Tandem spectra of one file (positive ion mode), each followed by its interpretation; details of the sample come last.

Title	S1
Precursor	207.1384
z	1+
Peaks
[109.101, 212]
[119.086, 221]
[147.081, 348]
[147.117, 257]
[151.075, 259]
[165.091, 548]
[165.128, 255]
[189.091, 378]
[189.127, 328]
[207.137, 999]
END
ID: Ion formula C13H19O2+; adduct and structure open. (p = 0.99). RT 431 s.
Peak formulas, by exact mass: 109.101 = C8H13+ loss of C5H6O2; 119.086 = C9H11+ loss of C4H8O2; 147.081 = C10H11O+ loss of C3H8O; 147.117 = C11H15+ loss of C2H4O2; 151.075 = C9H11O2+ loss of C4H8; 165.091 = C10H13O2+ loss of C3H6; 165.128 = C11H17O+ loss of C2H2O; 189.127 = C13H17O+ loss of H2O; 207.137 = precursor

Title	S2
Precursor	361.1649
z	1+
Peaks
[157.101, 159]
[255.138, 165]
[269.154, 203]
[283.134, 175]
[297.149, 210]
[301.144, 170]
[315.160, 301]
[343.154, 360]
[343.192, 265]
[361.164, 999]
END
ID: Ion formula C20H25O6+; adduct and structure open. (p = 1.00). RT 442 s.
Peak formulas, by exact mass: 157.101 = C12H13+; 255.138 = C17H19O2+; 269.154 = C18H21O2+ loss of C2H4O4; 283.134 = C18H19O3+ loss of C2H6O3; 297.149 = C19H21O3+ loss of CH2O2 + H2O; 301.144 = C18H21O4+ loss of C2H4O2; 315.160 = C19H23O4+ loss of CH2O2; 343.154 = C20H23O5+ loss of H2O; 361.164 = precursor

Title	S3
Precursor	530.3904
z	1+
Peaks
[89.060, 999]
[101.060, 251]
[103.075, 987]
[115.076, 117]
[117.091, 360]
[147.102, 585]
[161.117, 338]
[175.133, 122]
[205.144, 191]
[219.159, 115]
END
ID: C25H56NO10+; most likely C25H52O10 as [M+NH4]+. No structure assigned. Likely class: Organooxygen compounds. (p = 0.95). RT 436 s.
Peak formulas, by exact mass: 89.060 = C4H9O2+; 101.060 = C5H9O2+; 103.075 = C5H11O2+; 115.076 = C6H11O2+; 117.091 = C6H13O2+; 147.102 = C7H15O3+; 161.117 = C8H17O3+; 175.133 = C9H19O3+; 205.144 = C10H21O4+; 219.159 = C11H23O4+

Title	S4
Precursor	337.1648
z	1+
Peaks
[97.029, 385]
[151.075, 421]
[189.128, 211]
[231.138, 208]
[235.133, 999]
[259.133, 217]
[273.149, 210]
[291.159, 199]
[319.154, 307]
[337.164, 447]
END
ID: Ion formula C18H25O6+; adduct and structure open. (p = 1.00). RT 435 s.
Peak formulas, by exact mass: 97.029 = C5H5O2+; 151.075 = C9H11O2+; 189.128 = C13H17O+; 231.138 = C15H19O2+; 235.133 = C14H19O3+; 259.133 = C16H19O3+ loss of C2H6O3; 273.149 = C17H21O3+ loss of CH2O2 + H2O; 291.159 = C17H23O4+ loss of CH2O2; 319.154 = C18H23O5+ loss of H2O; 337.164 = precursor

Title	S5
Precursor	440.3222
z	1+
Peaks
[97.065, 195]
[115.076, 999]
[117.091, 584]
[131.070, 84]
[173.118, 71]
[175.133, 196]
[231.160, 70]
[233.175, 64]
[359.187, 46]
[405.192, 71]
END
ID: C21H46NO8+; most likely C21H42O8 as [M+NH4]+. No structure assigned. Likely class: Organooxygen compounds. (p = 0.95). RT 437 s.
Peak formulas, by exact mass: 97.065 = C6H9O+; 115.076 = C6H11O2+; 117.091 = C6H13O2+; 131.070 = C6H11O3+; 173.118 = C9H17O3+; 175.133 = C9H19O3+; 231.160 = C12H23O4+; 233.175 = C12H25O4+

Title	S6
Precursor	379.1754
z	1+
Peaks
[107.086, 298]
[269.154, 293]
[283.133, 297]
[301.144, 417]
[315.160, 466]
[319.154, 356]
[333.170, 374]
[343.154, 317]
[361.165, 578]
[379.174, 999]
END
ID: C20H27O7+; most likely C20H26O7 as [M+H]+. No structure assigned. (p = 0.91). RT 432 s.
Peak formulas, by exact mass: 107.086 = C8H11+; 269.154 = C18H21O2+; 283.133 = C18H19O3+ loss of C2H8O4; 301.144 = C18H21O4+ loss of C2H6O3; 315.160 = C19H23O4+ loss of CH2O2 + H2O; 319.154 = C18H23O5+ loss of C2H4O2; 333.170 = C19H25O5+ loss of CH2O2; 343.154 = C20H23O5+ loss of 2 H2O; 361.165 = C20H25O6+ loss of H2O; 379.174 = precursor

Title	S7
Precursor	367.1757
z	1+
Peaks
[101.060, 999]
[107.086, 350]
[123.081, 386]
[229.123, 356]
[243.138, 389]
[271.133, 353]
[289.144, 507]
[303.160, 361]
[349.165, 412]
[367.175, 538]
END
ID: Ion formula C19H27O7+; adduct and structure open. (p = 1.00). RT 444 s.
Peak formulas, by exact mass: 101.060 = C5H9O2+; 107.086 = C8H11+; 123.081 = C8H11O+; 229.123 = C15H17O2+; 243.138 = C16H19O2+; 271.133 = C17H19O3+ loss of C2H8O4; 289.144 = C17H21O4+ loss of C2H6O3; 303.160 = C18H23O4+ loss of CH2O2 + H2O; 349.165 = C19H25O6+ loss of H2O; 367.175 = precursor

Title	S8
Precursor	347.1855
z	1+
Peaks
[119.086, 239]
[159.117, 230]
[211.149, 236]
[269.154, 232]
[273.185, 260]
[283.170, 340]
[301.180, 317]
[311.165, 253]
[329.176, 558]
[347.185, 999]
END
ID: Ion formula C20H27O5+; adduct and structure open. (p = 1.00). RT 442 s.
Peak formulas, by exact mass: 119.086 = C9H11+; 159.117 = C12H15+; 211.149 = C16H19+; 269.154 = C18H21O2+ loss of C2H6O3; 273.185 = C18H25O2+ loss of C2H2O3; 283.170 = C19H23O2+ loss of CH2O2 + H2O; 301.180 = C19H25O3+ loss of CH2O2; 311.165 = C20H23O3+ loss of 2 H2O; 329.176 = C20H25O4+ loss of H2O; 347.185 = precursor

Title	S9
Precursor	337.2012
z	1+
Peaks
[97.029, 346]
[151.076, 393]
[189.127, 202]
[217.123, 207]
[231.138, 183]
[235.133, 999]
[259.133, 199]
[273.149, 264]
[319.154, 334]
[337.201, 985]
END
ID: Ion formula C19H29O5+; adduct and structure open. (p = 1.00). RT 436 s.
Peak formulas, by exact mass: 97.029 = C5H5O2+; 151.076 = C9H11O2+; 189.127 = C13H17O+; 217.123 = C14H17O2+; 231.138 = C15H19O2+; 235.133 = C14H19O3+; 259.133 = C16H19O3+ loss of C3H10O2; 273.149 = C17H21O3+ loss of C2H8O2; 337.201 = precursor

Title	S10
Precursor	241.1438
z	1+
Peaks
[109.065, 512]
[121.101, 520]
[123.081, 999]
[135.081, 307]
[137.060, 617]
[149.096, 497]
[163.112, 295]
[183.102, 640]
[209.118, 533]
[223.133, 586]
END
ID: Ion formula C13H21O4+; adduct and structure open. (p = 1.00). RT 443 s.
Peak formulas, by exact mass: 109.065 = C7H9O+; 121.101 = C9H13+; 123.081 = C8H11O+; 135.081 = C9H11O+; 137.060 = C8H9O2+; 149.096 = C10H13O+ loss of C3H8O3; 163.112 = C11H15O+ loss of C2H6O3; 183.102 = C10H15O3+ loss of C3H6O; 209.118 = C12H17O3+ loss of CH4O; 223.133 = C13H19O3+ loss of H2O

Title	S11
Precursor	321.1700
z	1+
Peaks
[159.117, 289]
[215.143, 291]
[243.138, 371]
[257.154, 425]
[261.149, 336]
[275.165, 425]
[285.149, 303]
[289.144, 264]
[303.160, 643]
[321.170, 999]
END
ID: Ion formula C18H25O5+; adduct and structure open. (p = 1.00). RT 448 s.
Peak formulas, by exact mass: 159.117 = C12H15+; 215.143 = C15H19O+; 243.138 = C16H19O2+ loss of C2H6O3; 257.154 = C17H21O2+ loss of CH2O2 + H2O; 261.149 = C16H21O3+ loss of C2H4O2; 275.165 = C17H23O3+ loss of CH2O2; 285.149 = C18H21O3+ loss of 2 H2O; 289.144 = C17H21O4+ loss of CH4O; 303.160 = C18H23O4+ loss of H2O; 321.170 = precursor

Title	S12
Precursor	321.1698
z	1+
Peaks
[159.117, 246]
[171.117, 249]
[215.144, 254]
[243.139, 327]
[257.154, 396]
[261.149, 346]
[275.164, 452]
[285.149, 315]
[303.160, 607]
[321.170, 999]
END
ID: Ion formula C18H25O5+; adduct and structure open. (p = 1.00). RT 442 s.
Peak formulas, by exact mass: 159.117 = C12H15+; 171.117 = C13H15+; 215.144 = C15H19O+; 243.139 = C16H19O2+ loss of C2H6O3; 257.154 = C17H21O2+ loss of CH2O2 + H2O; 261.149 = C16H21O3+ loss of C2H4O2; 275.164 = C17H23O3+ loss of CH2O2; 285.149 = C18H21O3+ loss of 2 H2O; 303.160 = C18H23O4+ loss of H2O; 321.170 = precursor

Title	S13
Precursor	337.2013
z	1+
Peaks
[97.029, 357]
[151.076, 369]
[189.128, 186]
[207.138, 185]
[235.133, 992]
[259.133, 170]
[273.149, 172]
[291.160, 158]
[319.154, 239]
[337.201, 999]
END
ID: Ion formula C19H29O5+; adduct and structure open. (p = 1.00). RT 443 s.
Peak formulas, by exact mass: 97.029 = C5H5O2+; 151.076 = C9H11O2+; 189.128 = C13H17O+; 207.138 = C13H19O2+; 235.133 = C14H19O3+; 259.133 = C16H19O3+ loss of C3H10O2; 273.149 = C17H21O3+ loss of C2H8O2; 291.160 = C17H23O4+ loss of C2H6O; 337.201 = precursor

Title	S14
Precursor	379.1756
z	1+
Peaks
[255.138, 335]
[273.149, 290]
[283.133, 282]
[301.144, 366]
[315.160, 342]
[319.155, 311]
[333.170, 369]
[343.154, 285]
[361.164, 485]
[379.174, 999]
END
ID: C20H27O7+; most likely C20H26O7 as [M+H]+. No structure assigned. (p = 0.94). RT 445 s.
Peak formulas, by exact mass: 255.138 = C17H19O2+; 273.149 = C17H21O3+; 283.133 = C18H19O3+ loss of C2H8O4; 301.144 = C18H21O4+ loss of C2H6O3; 315.160 = C19H23O4+ loss of CH2O2 + H2O; 319.155 = C18H23O5+ loss of C2H4O2; 333.170 = C19H25O5+ loss of CH2O2; 343.154 = C20H23O5+ loss of 2 H2O; 361.164 = C20H25O6+ loss of H2O; 379.174 = precursor

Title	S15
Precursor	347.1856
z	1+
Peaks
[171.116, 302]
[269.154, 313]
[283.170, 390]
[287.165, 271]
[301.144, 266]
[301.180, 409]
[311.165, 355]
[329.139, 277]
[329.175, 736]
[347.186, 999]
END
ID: Ion formula C20H27O5+; adduct and structure open. (p = 1.00). RT 435 s.
Peak formulas, by exact mass: 269.154 = C18H21O2+ loss of C2H6O3; 283.170 = C19H23O2+ loss of CH2O2 + H2O; 287.165 = C18H23O3+ loss of C2H4O2; 301.144 = C18H21O4+ loss of C2H6O; 301.180 = C19H25O3+ loss of CH2O2; 311.165 = C20H23O3+ loss of 2 H2O; 329.175 = C20H25O4+ loss of H2O; 347.186 = precursor

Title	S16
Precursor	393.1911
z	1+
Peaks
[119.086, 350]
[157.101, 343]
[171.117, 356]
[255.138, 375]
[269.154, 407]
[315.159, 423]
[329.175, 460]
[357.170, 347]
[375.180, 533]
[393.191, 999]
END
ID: C21H29O7+; most likely C21H28O7 as [M+H]+. No structure assigned. (p = 0.76). RT 439 s.
Peak formulas, by exact mass: 119.086 = C9H11+; 157.101 = C12H13+; 171.117 = C13H15+; 255.138 = C17H19O2+; 269.154 = C18H21O2+; 315.159 = C19H23O4+ loss of C2H6O3; 329.175 = C20H25O4+ loss of CH2O2 + H2O; 357.170 = C21H25O5+ loss of 2 H2O; 375.180 = C21H27O6+ loss of H2O; 393.191 = precursor

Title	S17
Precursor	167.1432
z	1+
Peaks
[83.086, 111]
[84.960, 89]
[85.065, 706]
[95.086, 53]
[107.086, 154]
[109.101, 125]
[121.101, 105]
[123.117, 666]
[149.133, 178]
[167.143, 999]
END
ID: Ion formula C11H19O+; adduct and structure open. (p = 1.00). RT 432 s.
Peak formulas, by exact mass: 83.086 = C6H11+ loss of C5H8O; 85.065 = C5H9O+ loss of C6H10; 95.086 = C7H11+ loss of C4H8O; 107.086 = C8H11+ loss of C3H8O; 109.101 = C8H13+ loss of C3H6O; 121.101 = C9H13+ loss of C2H6O; 123.117 = C9H15+ loss of C2H4O; 149.133 = C11H17+ loss of H2O; 167.143 = precursor

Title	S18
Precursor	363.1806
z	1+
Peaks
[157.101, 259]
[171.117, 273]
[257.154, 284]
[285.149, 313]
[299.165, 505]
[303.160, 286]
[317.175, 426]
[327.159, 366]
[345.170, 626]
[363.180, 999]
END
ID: C20H27O6+; most likely C20H26O6 as [M+H]+. No structure assigned. (p = 0.94). RT 434 s.
Peak formulas, by exact mass: 157.101 = C12H13+; 171.117 = C13H15+; 257.154 = C17H21O2+; 285.149 = C18H21O3+ loss of C2H6O3; 299.165 = C19H23O3+ loss of CH2O2 + H2O; 303.160 = C18H23O4+ loss of C2H4O2; 317.175 = C19H25O4+ loss of CH2O2; 327.159 = C20H23O4+ loss of 2 H2O; 345.170 = C20H25O5+ loss of H2O; 363.180 = precursor

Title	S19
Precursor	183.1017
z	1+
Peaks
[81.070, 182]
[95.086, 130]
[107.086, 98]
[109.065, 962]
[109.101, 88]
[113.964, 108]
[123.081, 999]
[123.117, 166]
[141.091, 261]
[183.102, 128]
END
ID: Ion formula C10H15O3+; adduct and structure open. (p = 0.99). RT 439 s.
Peak formulas, by exact mass: 81.070 = C6H9+; 95.086 = C7H11+ loss of C3H4O3; 107.086 = C8H11+ loss of C2H4O3; 109.065 = C7H9O+ loss of C3H6O2; 109.101 = C8H13+ loss of C2H2O3; 123.081 = C8H11O+ loss of C2H4O2; 141.091 = C8H13O2+ loss of C2H2O; 183.102 = precursor

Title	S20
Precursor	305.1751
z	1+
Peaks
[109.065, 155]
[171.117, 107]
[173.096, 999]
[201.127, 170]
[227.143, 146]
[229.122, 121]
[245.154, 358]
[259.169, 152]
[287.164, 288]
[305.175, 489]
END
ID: Ion formula C18H25O4+; adduct and structure open. (p = 1.00). RT 443 s.
Peak formulas, by exact mass: 109.065 = C7H9O+; 171.117 = C13H15+; 173.096 = C12H13O+; 201.127 = C14H17O+; 227.143 = C16H19O+ loss of C2H6O3; 229.122 = C15H17O2+ loss of C3H8O2; 245.154 = C16H21O2+ loss of C2H4O2; 259.169 = C17H23O2+ loss of CH2O2; 287.164 = C18H23O3+ loss of H2O; 305.175 = precursor

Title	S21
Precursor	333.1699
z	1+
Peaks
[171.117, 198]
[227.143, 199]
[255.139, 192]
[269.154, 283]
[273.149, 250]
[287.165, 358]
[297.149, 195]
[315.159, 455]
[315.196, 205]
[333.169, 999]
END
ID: Ion formula C19H25O5+; adduct and structure open. (p = 1.00). RT 440 s.
Peak formulas, by exact mass: 171.117 = C13H15+; 227.143 = C16H19O+; 255.139 = C17H19O2+ loss of C2H6O3; 269.154 = C18H21O2+ loss of CH2O2 + H2O; 273.149 = C17H21O3+ loss of C2H4O2; 287.165 = C18H23O3+ loss of CH2O2; 297.149 = C19H21O3+ loss of 2 H2O; 315.159 = C19H23O4+ loss of H2O; 333.169 = precursor

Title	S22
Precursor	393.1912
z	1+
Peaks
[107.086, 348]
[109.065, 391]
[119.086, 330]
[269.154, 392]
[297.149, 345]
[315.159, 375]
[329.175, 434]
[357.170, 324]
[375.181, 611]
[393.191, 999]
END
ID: C21H29O7+; most likely C21H28O7 as [M+H]+. No structure assigned. (p = 0.88). RT 445 s.
Peak formulas, by exact mass: 107.086 = C8H11+; 109.065 = C7H9O+; 119.086 = C9H11+; 269.154 = C18H21O2+; 297.149 = C19H21O3+ loss of C2H8O4; 315.159 = C19H23O4+ loss of C2H6O3; 329.175 = C20H25O4+ loss of CH2O2 + H2O; 357.170 = C21H25O5+ loss of 2 H2O; 375.181 = C21H27O6+ loss of H2O; 393.191 = precursor

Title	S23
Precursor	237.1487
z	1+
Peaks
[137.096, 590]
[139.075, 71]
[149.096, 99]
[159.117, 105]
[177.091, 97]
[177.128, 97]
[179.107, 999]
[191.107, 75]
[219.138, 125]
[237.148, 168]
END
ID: C14H21O3+; most likely C14H20O3 as [M+H]+. No structure assigned. (p = 0.86). RT 437 s.
Peak formulas, by exact mass: 137.096 = C9H13O+; 139.075 = C8H11O2+ loss of C6H10O; 149.096 = C10H13O+ loss of C4H8O2; 159.117 = C12H15+ loss of C2H6O3; 177.091 = C11H13O2+ loss of C3H8O; 177.128 = C12H17O+ loss of C2H4O2; 179.107 = C11H15O2+ loss of C3H6O; 191.107 = C12H15O2+ loss of C2H6O; 219.138 = C14H19O2+ loss of H2O; 237.148 = precursor
Structure candidates for C14H20O3 [M+H]+, most likely first: 39% CC(=O)C=C(C)C12OOC(C=C1C)CC2(C)C; 7% CC(=O)C=C(C)C12OC1(C)C1OC1CC2(C)C; 5% CC(=O)C=CC12OC1(C)C1(CCC2(C)C)CO1; 49% other

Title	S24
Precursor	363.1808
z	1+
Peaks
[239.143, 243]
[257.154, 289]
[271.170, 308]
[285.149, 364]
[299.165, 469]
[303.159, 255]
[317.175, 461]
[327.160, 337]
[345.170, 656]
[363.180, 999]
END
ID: C20H27O6+; most likely C20H26O6 as [M+H]+. No structure assigned. (p = 0.93). RT 446 s.
Peak formulas, by exact mass: 239.143 = C17H19O+; 257.154 = C17H21O2+; 271.170 = C18H23O2+ loss of C2H4O4; 285.149 = C18H21O3+ loss of C2H6O3; 299.165 = C19H23O3+ loss of CH2O2 + H2O; 303.159 = C18H23O4+ loss of C2H4O2; 317.175 = C19H25O4+ loss of CH2O2; 327.160 = C20H23O4+ loss of 2 H2O; 345.170 = C20H25O5+ loss of H2O; 363.180 = precursor

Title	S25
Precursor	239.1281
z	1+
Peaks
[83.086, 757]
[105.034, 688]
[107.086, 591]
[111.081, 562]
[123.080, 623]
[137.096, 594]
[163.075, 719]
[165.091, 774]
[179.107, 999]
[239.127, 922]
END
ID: C13H19O4+; most likely C13H18O4 as [M+H]+. No structure assigned. (p = 0.96). RT 443 s.
Peak formulas, by exact mass: 83.086 = C6H11+; 105.034 = C7H5O+; 107.086 = C8H11+; 111.081 = C7H11O+; 123.080 = C8H11O+; 137.096 = C9H13O+; 163.075 = C10H11O2+ loss of C3H8O2; 165.091 = C10H13O2+ loss of C3H6O2; 179.107 = C11H15O2+ loss of C2H4O2; 239.127 = precursor

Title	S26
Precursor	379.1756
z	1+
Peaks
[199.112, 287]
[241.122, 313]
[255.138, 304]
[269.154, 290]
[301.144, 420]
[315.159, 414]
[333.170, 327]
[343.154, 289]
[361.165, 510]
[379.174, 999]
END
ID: C20H27O7+; most likely C20H26O7 as [M+H]+. No structure assigned. (p = 0.92). RT 438 s.
Peak formulas, by exact mass: 199.112 = C14H15O+; 241.122 = C16H17O2+; 255.138 = C17H19O2+; 269.154 = C18H21O2+; 301.144 = C18H21O4+ loss of C2H6O3; 315.159 = C19H23O4+ loss of CH2O2 + H2O; 333.170 = C19H25O5+ loss of CH2O2; 343.154 = C20H23O5+ loss of 2 H2O; 361.165 = C20H25O6+ loss of H2O; 379.174 = precursor

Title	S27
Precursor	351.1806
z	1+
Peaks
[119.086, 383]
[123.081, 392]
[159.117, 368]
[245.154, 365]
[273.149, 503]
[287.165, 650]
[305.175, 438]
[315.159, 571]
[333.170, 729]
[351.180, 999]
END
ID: C19H27O6+; most likely C19H26O6 as [M+H]+. No structure assigned. (p = 0.91). RT 447 s.
Peak formulas, by exact mass: 119.086 = C9H11+; 123.081 = C8H11O+; 159.117 = C12H15+; 245.154 = C16H21O2+; 273.149 = C17H21O3+ loss of C2H6O3; 287.165 = C18H23O3+ loss of CH2O2 + H2O; 305.175 = C18H25O4+ loss of CH2O2; 315.159 = C19H23O4+ loss of 2 H2O; 333.170 = C19H25O5+ loss of H2O; 351.180 = precursor

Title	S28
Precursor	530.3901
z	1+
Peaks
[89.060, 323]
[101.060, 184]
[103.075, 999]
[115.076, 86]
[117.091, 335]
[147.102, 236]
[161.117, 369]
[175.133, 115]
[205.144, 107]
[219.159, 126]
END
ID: C25H56NO10+; most likely C25H52O10 as [M+NH4]+. No structure assigned. (p = 0.97). RT 429 s.
Peak formulas, by exact mass: 89.060 = C4H9O2+; 101.060 = C5H9O2+; 103.075 = C5H11O2+; 115.076 = C6H11O2+; 117.091 = C6H13O2+; 147.102 = C7H15O3+; 161.117 = C8H17O3+; 175.133 = C9H19O3+; 205.144 = C10H21O4+; 219.159 = C11H23O4+

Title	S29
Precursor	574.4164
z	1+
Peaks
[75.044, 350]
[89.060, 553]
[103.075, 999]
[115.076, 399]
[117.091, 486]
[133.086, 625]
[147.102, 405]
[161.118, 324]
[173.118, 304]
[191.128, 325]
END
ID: C27H60NO11+; most likely C27H56O11 as [M+NH4]+. No structure assigned. (p = 0.97). RT 431 s.
Peak formulas, by exact mass: 75.044 = C3H7O2+; 89.060 = C4H9O2+; 103.075 = C5H11O2+; 115.076 = C6H11O2+; 117.091 = C6H13O2+; 133.086 = C6H13O3+; 147.102 = C7H15O3+; 161.118 = C8H17O3+; 173.118 = C9H17O3+; 191.128 = C9H19O4+

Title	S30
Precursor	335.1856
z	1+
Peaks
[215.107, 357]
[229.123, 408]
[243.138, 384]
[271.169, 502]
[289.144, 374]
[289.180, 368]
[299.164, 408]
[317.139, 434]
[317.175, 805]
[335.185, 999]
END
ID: Ion formula C19H27O5+; adduct and structure open. (p = 1.00). RT 447 s.
Peak formulas, by exact mass: 215.107 = C14H15O2+; 229.123 = C15H17O2+; 243.138 = C16H19O2+ loss of C3H8O3; 271.169 = C18H23O2+ loss of CH2O2 + H2O; 289.144 = C17H21O4+ loss of C2H6O; 289.180 = C18H25O3+ loss of CH2O2; 299.164 = C19H23O3+ loss of 2 H2O; 317.175 = C19H25O4+ loss of H2O; 335.185 = precursor

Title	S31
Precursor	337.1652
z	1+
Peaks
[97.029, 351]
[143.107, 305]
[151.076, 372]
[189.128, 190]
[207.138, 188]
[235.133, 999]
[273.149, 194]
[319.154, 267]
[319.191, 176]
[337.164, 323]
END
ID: Ion formula C18H25O6+; adduct and structure open. (p = 1.00). RT 441 s.
Peak formulas, by exact mass: 97.029 = C5H5O2+; 143.107 = C8H15O2+; 151.076 = C9H11O2+; 189.128 = C13H17O+; 207.138 = C13H19O2+; 235.133 = C14H19O3+; 273.149 = C17H21O3+ loss of CH2O2 + H2O; 319.154 = C18H23O5+ loss of H2O; 337.164 = precursor

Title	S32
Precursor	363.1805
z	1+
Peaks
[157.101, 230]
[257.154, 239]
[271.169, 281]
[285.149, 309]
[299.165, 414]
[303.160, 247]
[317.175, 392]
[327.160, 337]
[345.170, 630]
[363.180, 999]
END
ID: C20H27O6+; most likely C20H26O6 as [M+H]+. No structure assigned. (p = 0.93). RT 440 s.
Peak formulas, by exact mass: 157.101 = C12H13+; 257.154 = C17H21O2+; 271.169 = C18H23O2+ loss of C2H4O4; 285.149 = C18H21O3+ loss of C2H6O3; 299.165 = C19H23O3+ loss of CH2O2 + H2O; 303.160 = C18H23O4+ loss of C2H4O2; 317.175 = C19H25O4+ loss of CH2O2; 327.160 = C20H23O4+ loss of 2 H2O; 345.170 = C20H25O5+ loss of H2O; 363.180 = precursor

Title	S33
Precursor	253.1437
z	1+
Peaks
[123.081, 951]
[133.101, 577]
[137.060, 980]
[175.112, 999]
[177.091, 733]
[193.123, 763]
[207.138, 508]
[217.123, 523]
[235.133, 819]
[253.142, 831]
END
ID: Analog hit: artemisinin | CC1CCC2C(C)C(=O)OC3OC4(C)CCC1C32OO4 | [M+H-H2O]+ | delta -12.0000 | -C. Ion formula C14H21O4+. The link is tentative. RT 444 s.
Peak formulas, by exact mass: 123.081 = C8H11O+; 133.101 = C10H13+; 175.112 = C12H15O+ loss of C2H6O3; 177.091 = C11H13O2+ loss of C3H8O2; 193.123 = C12H17O2+ loss of C2H4O2; 207.138 = C13H19O2+ loss of CH2O2; 217.123 = C14H17O2+ loss of 2 H2O; 235.133 = C14H19O3+ loss of H2O; 253.142 = precursor

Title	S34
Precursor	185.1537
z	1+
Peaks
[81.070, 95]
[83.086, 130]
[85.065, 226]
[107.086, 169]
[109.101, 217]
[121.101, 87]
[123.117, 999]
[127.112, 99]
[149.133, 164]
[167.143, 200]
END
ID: Ion formula C11H21O2+; adduct and structure open. (p = 1.00). RT 439 s.
Peak formulas, by exact mass: 81.070 = C6H9+; 83.086 = C6H11+; 85.065 = C5H9O+; 107.086 = C8H11+ loss of C3H10O2; 109.101 = C8H13+ loss of C3H8O2; 121.101 = C9H13+ loss of C2H8O2; 123.117 = C9H15+ loss of C2H6O2; 127.112 = C8H15O+ loss of C3H6O; 149.133 = C11H17+ loss of 2 H2O; 167.143 = C11H19O+ loss of H2O

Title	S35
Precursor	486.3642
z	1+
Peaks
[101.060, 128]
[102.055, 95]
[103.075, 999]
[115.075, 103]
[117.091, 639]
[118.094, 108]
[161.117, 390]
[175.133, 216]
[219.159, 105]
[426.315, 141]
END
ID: C23H52NO9+; most likely C23H48O9 as [M+NH4]+. No structure assigned. (p = 0.95). RT 433 s.
Peak formulas, by exact mass: 101.060 = C5H9O2+; 103.075 = C5H11O2+; 115.075 = C6H11O2+; 117.091 = C6H13O2+; 161.117 = C8H17O3+; 175.133 = C9H19O3+; 219.159 = C11H23O4+

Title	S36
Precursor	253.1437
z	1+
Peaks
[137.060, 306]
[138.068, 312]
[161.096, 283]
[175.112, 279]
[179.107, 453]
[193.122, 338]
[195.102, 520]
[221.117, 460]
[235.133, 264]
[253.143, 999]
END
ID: Ion formula C14H21O4+; adduct and structure open. (p = 1.00). RT 436 s.
Peak formulas, by exact mass: 137.060 = C8H9O2+; 138.068 = C8H10O2+•; 161.096 = C11H13O+ loss of C3H8O3; 175.112 = C12H15O+ loss of C2H6O3; 179.107 = C11H15O2+ loss of C3H6O2; 193.122 = C12H17O2+ loss of C2H4O2; 195.102 = C11H15O3+ loss of C3H6O; 221.117 = C13H17O3+ loss of CH4O; 235.133 = C14H19O3+ loss of H2O; 253.143 = precursor

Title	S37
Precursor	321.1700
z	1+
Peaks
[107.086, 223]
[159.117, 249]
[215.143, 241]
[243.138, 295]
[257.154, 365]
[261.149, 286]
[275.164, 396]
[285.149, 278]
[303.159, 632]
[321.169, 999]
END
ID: C18H25O5+; most likely C18H24O5 as [M+H]+. No structure assigned. (p = 0.89). RT 436 s.
Peak formulas, by exact mass: 107.086 = C8H11+; 159.117 = C12H15+; 215.143 = C15H19O+; 243.138 = C16H19O2+ loss of C2H6O3; 257.154 = C17H21O2+ loss of CH2O2 + H2O; 261.149 = C16H21O3+ loss of C2H4O2; 275.164 = C17H23O3+ loss of CH2O2; 285.149 = C18H21O3+ loss of 2 H2O; 303.159 = C18H23O4+ loss of H2O; 321.169 = precursor

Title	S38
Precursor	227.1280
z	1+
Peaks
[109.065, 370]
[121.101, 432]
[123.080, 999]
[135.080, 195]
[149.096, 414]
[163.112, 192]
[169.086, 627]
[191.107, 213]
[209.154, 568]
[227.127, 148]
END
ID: Ion formula C12H19O4+; adduct and structure open. Possibly formed in the source. (p = 1.00). RT 432 s.
Peak formulas, by exact mass: 109.065 = C7H9O+; 121.101 = C9H13+; 123.080 = C8H11O+; 135.080 = C9H11O+ loss of C3H8O3; 149.096 = C10H13O+ loss of C2H6O3; 163.112 = C11H15O+ loss of CH2O2 + H2O; 169.086 = C9H13O3+ loss of C3H6O; 191.107 = C12H15O2+ loss of 2 H2O; 227.127 = precursor

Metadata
Source given for the study: environmental samples
Instrument: Q Exactive
Study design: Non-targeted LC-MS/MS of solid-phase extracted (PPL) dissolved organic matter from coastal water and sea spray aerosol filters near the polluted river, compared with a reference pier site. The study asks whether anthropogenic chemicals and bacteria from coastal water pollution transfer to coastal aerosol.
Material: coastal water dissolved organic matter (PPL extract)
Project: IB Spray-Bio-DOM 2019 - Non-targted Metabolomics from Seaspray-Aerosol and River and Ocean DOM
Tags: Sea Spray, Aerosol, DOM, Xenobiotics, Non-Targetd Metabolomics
